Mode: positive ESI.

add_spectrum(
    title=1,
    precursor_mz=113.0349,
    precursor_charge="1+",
    ms2={57.0345: 1, 67.0550: 1, 69.0343: 1, 70.0296: (23, "C3H4NO+"), 70.0659: 1, 71.0499: 1, 71.9302: 2, 71.9412: 4, 72.9381: 1, 85.0656: 1, 89.9515: 1, 90.9483: 1, 95.0246: (2, "C4H3N2O+"), 95.0496: 1, 95.0860: 1, 96.0086: (13, "C4H2NO2+"), 96.0814: 1, 113.0349: (100, "C4H5N2O2+ precursor")}
)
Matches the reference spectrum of Uracil. Formula C4H4N2O2, ion [M+H]+, structure O=c1cc[nH]c(=O)[nH]1. Eluted at 2.7 min.

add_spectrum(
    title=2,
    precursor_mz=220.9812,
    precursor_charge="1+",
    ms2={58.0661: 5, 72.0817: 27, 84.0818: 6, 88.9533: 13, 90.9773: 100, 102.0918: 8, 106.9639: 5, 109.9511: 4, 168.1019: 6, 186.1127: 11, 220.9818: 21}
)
No annotation. Eluted at 1.8 min.

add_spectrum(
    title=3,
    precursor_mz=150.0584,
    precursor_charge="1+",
    ms2={56.0505: (70, "C3H6N+"), 61.0116: (29, "C2H5S+"), 67.9358: 7, 74.0244: (4, "C2H4NO2+"), 74.0609: (7, "C3H8NO+"), 84.0450: (2, "C4H6NO+"), 87.0269: (8, "C4H7S+"), 92.0111: 2, 102.0555: (24, "C4H8NO2+"), 104.0533: (100, "C4H10NS+"), 105.9631: 8, 116.9667: 3, 126.9723: 4, 133.0319: (69, "C5H9O2S+"), 140.9514: 3, 144.9827: 7, 150.0579: (14, "C5H12NO2S+ precursor")}
)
Neutral formula C5H11NO2S ([M+H]+); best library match Methionine, SMILES CSCCC(N)C(=O)O. Eluted at 2.8 min.

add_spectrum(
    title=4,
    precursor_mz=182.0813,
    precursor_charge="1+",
    ms2={113.9641: 6, 119.0496: (27, "C8H7O+"), 123.0445: (30, "C7H7O2+"), 131.0189: 7, 131.9742: 11, 136.0757: (100, "C8H10NO+"), 147.0445: (16, "C9H7O2+"), 165.0546: (27, "C9H9O3+"), 182.0812: (8, "C9H12NO3+ precursor")}
)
Neutral formula C9H11NO3 ([M+H]+); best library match Tyrosine, SMILES NC(Cc1ccc(O)cc1)C(=O)O. Eluted at 3.1 min.

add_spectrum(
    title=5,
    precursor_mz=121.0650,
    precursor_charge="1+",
    ms2={53.0395: (1, "C4H5+"), 55.0189: 1, 56.9940: 1, 59.8990: 1, 70.9426: 1, 71.9582: 1, 91.0549: (15, "C7H7+"), 93.0705: (30, "C7H9+"), 95.0497: (12, "C6H7O+"), 103.0547: (22, "C8H7+"), 105.0452: 1, 121.0651: (100, "C8H9O+ precursor")}
)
Ion formula C8H9O+; adduct and structure open. Eluted at 2.6 min.

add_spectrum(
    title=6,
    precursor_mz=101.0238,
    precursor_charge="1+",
    ms2={55.0188: (59, "C3H3O+"), 55.0552: 4, 59.0501: 2, 59.0612: 1, 73.0292: (100, "C3H5O2+"), 83.0500: 1, 89.0026: 2, 91.0396: 10, 98.0075: 2, 101.0238: (25, "C4H5O3+ precursor")}
)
Ion formula C4H5O3+; adduct and structure open. Eluted at 3.1 min.
Chance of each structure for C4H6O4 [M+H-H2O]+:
  Succinic acid, O=C(O)CCC(=O)O 30%
  Methylmalonic acid, CC(C(=O)O)C(=O)O 6%
  none of these 64%

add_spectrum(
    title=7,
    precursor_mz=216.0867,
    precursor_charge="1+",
    ms2={72.0816: (30, "C4H10N+"), 73.0849: 13, 82.0657: (18, "C5H8N+"), 116.0707: (36, "C5H10NO2+"), 117.0741: 42, 124.0763: (11, "C7H10NO+"), 128.0707: (100, "C6H10NO2+"), 139.8237: 8, 161.9441: 7, 216.0871: (40, "C9H14NO5+ precursor")}
)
Ion C9H14NO5+, likely [M+H]+ of C9H13NO5; structure open. Likely class: Carboxylic acids and derivatives. Eluted at 2.8 min.
Chance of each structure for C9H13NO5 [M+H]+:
  O=C(O)C(=O)CCN1CCCC1C(=O)O (in silico) 18%
  Succinyl-L-proline, O=C(O)CCC(=O)N1CCCC1C(=O)O 7%
  none of these 75%

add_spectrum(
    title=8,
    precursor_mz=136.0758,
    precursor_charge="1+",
    ms2={50.9474: 4, 91.0548: (91, "C7H7+"), 92.0121: 8, 118.0653: (8, "C8H8N+"), 119.0494: (61, "C8H7O+"), 131.0191: 9, 136.0758: (100, "C8H10NO+ precursor")}
)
Ion formula C8H10NO+; adduct and structure open. Eluted at 2.7 min.

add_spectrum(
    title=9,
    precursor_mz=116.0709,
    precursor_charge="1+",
    ms2={57.0344: 2, 57.0580: 2, 57.9356: 2, 70.0660: (100, "C4H8N+ pyrrolinium (proline/pyrrolidine immonium)"), 71.0498: 3, 74.9384: 19, 75.9324: 2, 92.0115: 2, 92.9488: 14, 93.0373: 6, 106.8968: 2, 110.9589: 10, 116.0709: (46, "C5H10NO2+ precursor")}
)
[M+H]+ of C5H9NO2: Proline, O=C(O)C1CCCN1. Likely class: Carboxylic acids and derivatives. Eluted at 3.1 min.
Chance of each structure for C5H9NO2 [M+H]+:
  Proline, O=C(O)C1CCCN1 97%
  none of these 3%

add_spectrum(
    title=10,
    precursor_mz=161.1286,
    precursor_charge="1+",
    ms2={50.9927: 5, 55.9353: 8, 84.0815: (100, "C5H10N+"), 98.0966: (9, "C6H12N+"), 126.0031: 7, 128.9512: 8, 130.0863: (49, "C6H12NO2+"), 161.1291: (16, "C7H17N2O2+ precursor")}
)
Ion formula C7H17N2O2+; adduct and structure open. Eluted at 1.6 min.

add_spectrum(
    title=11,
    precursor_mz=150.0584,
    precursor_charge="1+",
    ms2={56.0505: (71, "C3H6N+"), 61.0116: (30, "C2H5S+"), 67.9358: 1, 74.0245: (4, "C2H4NO2+"), 74.0610: (6, "C3H8NO+"), 85.0291: 2, 87.0270: (8, "C4H7S+"), 102.0555: (27, "C4H8NO2+"), 104.0533: (100, "C4H10NS+"), 105.9635: 2, 133.0319: (70, "C5H9O2S+"), 144.9828: 2, 150.0584: (16, "C5H12NO2S+ precursor")}
)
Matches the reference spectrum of Methionine. Formula C5H11NO2S, ion [M+H]+, structure CSCCC(N)C(=O)O. Eluted at 2.6 min.

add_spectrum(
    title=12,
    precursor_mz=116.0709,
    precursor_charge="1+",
    ms2={56.9657: 1, 57.9356: 2, 70.0660: (100, "C4H8N+"), 74.0242: 2, 74.0607: 1, 74.9384: 12, 78.0119: 1, 88.0764: 3, 92.9488: 14, 93.0370: 3, 98.0606: 2, 110.9590: 7, 116.0709: (40, "C5H10NO2+ precursor")}
)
Ion formula C5H10NO2+; adduct and structure open. Possibly formed in the source. Eluted at 2.7 min.

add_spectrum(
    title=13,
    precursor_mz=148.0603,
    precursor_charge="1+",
    ms2={55.9352: 1, 56.0506: 3, 60.0453: (15, "C2H6NO+"), 67.0550: 2, 74.0245: (18, "C2H4NO2+"), 84.0451: (100, "C4H6NO+"), 84.0815: 23, 85.0293: 2, 88.0401: (6, "C3H6NO2+"), 102.0554: (38, "C4H8NO2+"), 102.0919: 5, 106.0503: (21, "C3H8NO3+"), 113.0601: 2, 130.0292: 6, 130.0500: (36, "C5H8NO3+"), 130.0867: 7, 148.0603: (11, "C5H10NO4+ precursor")}
)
[M+H]+ of C5H9NO4: glutamic acid, NC(CCC(=O)O)C(=O)O. Likely class: Carboxylic acids and derivatives. Eluted at 2.3 min.
Chance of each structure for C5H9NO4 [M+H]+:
  glutamic acid, NC(CCC(=O)O)C(=O)O 94%
  none of these 6%

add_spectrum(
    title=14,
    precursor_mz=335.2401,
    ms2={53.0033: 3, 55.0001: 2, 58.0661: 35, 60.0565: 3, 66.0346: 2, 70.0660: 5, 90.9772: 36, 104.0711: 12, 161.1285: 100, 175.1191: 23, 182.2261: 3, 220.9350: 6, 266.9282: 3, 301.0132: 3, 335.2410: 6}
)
Unassigned. Eluted at 1.8 min.

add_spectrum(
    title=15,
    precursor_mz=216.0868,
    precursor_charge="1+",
    ms2={70.0660: (11, "C4H8N+"), 71.0693: 6, 72.0816: (44, "C4H10N+"), 73.0849: 22, 82.0659: (29, "C5H8N+"), 106.9250: 3, 116.0710: (57, "C5H10NO2+"), 117.0745: 46, 124.0760: (19, "C7H10NO+"), 128.0708: (100, "C6H10NO2+"), 152.0716: 3, 161.9688: 3, 170.0812: (8, "C8H12NO3+"), 170.8194: 3, 198.0768: (6, "C9H12NO4+"), 216.0868: (48, "C9H14NO5+ precursor")}
)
Ion C9H14NO5+, likely [M+H]+ of C9H13NO5; structure open. Eluted at 2.6 min.
Chance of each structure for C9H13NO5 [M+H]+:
  O=C(O)C(=O)CCN1CCCC1C(=O)O (in silico) 18%
  Succinyl-L-proline, O=C(O)CCC(=O)N1CCCC1C(=O)O 7%
  none of these 75%

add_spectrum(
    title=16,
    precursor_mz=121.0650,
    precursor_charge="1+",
    ms2={53.0396: (1, "C4H5+"), 77.0395: 1, 91.0549: (17, "C7H7+"), 93.0705: (29, "C7H9+"), 95.0497: (12, "C6H7O+"), 103.0547: (22, "C8H7+"), 105.0453: 2, 121.0651: (100, "C8H9O+ precursor")}
)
Ion formula C8H9O+; adduct and structure open. Eluted at 2.9 min.

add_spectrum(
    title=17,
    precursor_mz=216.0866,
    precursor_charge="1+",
    ms2={82.0659: (23, "C5H8N+"), 100.0760: 1, 124.0760: (13, "C7H10NO+"), 128.0708: (100, "C6H10NO2+"), 152.0708: 2, 154.0860: 1, 170.0813: (8, "C8H12NO3+"), 198.0762: 4, 216.0867: (44, "C9H14NO5+ precursor")}
)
Ion C9H14NO5+, likely [M+H]+ of C9H13NO5; structure open. Eluted at 2.4 min.
Chance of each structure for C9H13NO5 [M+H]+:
  O=C(O)C(=O)CC1CCCC(C(=O)O)N1 (in silico) 14%
  CC(=O)N1C(C(=O)O)CCCC1C(=O)O (in silico) 6%
  1-acetylpiperidine-2,3-dicarboxylic acid, CC(=O)N1CCCC(C(=O)O)C1C(=O)O 5%
  none of these 75%

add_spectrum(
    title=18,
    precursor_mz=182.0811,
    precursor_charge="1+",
    ms2={91.0548: (9, "C7H7+"), 95.0497: (3, "C6H7O+"), 119.0494: (23, "C8H7O+"), 121.0651: (1, "C8H9O+"), 123.0443: (37, "C7H7O2+"), 136.0757: (100, "C8H10NO+"), 147.0441: (18, "C9H7O2+"), 165.0547: (46, "C9H9O3+"), 182.0813: (6, "C9H12NO3+ precursor")}
)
[M+H]+ of Tyrosine (C9H11NO3); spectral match. NC(Cc1ccc(O)cc1)C(=O)O No standard was run, so an isomer is possible. Eluted at 2.5 min.

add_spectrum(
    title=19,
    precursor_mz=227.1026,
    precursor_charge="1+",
    ms2={56.0505: (1, "C3H6N+"), 70.0660: (36, "C4H8N+ pyrrolinium (proline/pyrrolidine immonium)"), 84.0451: (65, "C4H6NO+ (piece *C1CCC(=O)N1)"), 116.0709: (100, "C5H10NO2+"), 181.0971: (15, "C9H13N2O2+"), 209.0921: (10, "C10H13N2O3+"), 227.1026: (47, "C10H15N2O4+ precursor")}
)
Level 2: PyroGlu-Pro | C10H14N2O4 | [M+H]+ | O=C1CCC(C(=O)N2CCCC2C(=O)O)N1 A positional isomer or stereoisomer could give the same spectrum. Eluted at 2.4 min.

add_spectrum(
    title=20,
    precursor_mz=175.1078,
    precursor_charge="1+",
    ms2={55.0552: (3, "C4H7+"), 72.0816: (100, "C4H10N+"), 118.0865: (70, "C5H12NO2+"), 129.1024: (76, "C6H13N2O+"), 130.0974: 2, 157.0973: (2, "C7H13N2O2+"), 170.8895: 3, 175.1075: (5, "C7H15N2O3+ precursor")}
)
[M+H]+ of Gly-Val (C7H14N2O3); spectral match. CC(C)C(NC(=O)CN)C(=O)O The spectrum does not separate it from CC(CC(N)=O)NC(C)C(=O)O. Eluted at 2.9 min.

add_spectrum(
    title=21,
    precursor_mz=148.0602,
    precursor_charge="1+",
    ms2={56.0505: (3, "C3H6N+"), 84.0451: (100, "C4H6NO+"), 85.0291: (2, "C4H5O2+"), 102.0554: (35, "C4H8NO2+"), 130.0500: (31, "C5H8NO3+"), 148.0605: (9, "C5H10NO4+ precursor")}
)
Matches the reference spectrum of glutamic acid. Formula C5H9NO4, ion [M+H]+, structure NC(CCC(=O)O)C(=O)O. A positional isomer or stereoisomer could give the same spectrum. Eluted at 1.9 min.

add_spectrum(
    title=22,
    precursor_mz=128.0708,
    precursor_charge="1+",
    ms2={55.0553: (6, "C4H7+"), 70.0659: (5, "C4H8N+"), 72.0817: 1, 82.0659: (100, "C5H8N+"), 85.0485: 1, 86.0356: 4, 86.0606: 2, 92.0091: 1, 100.0761: (9, "C5H10NO+"), 110.0604: 2, 111.0274: 4, 111.0919: 4, 128.0708: (70, "C6H10NO2+ precursor")}
)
Ion formula C6H10NO2+; adduct and structure open. Eluted at 2.6 min.

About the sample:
Acquired on: Q Exactive
Material: sewage sludge
Method: iterative inclusion list acquisition
Project: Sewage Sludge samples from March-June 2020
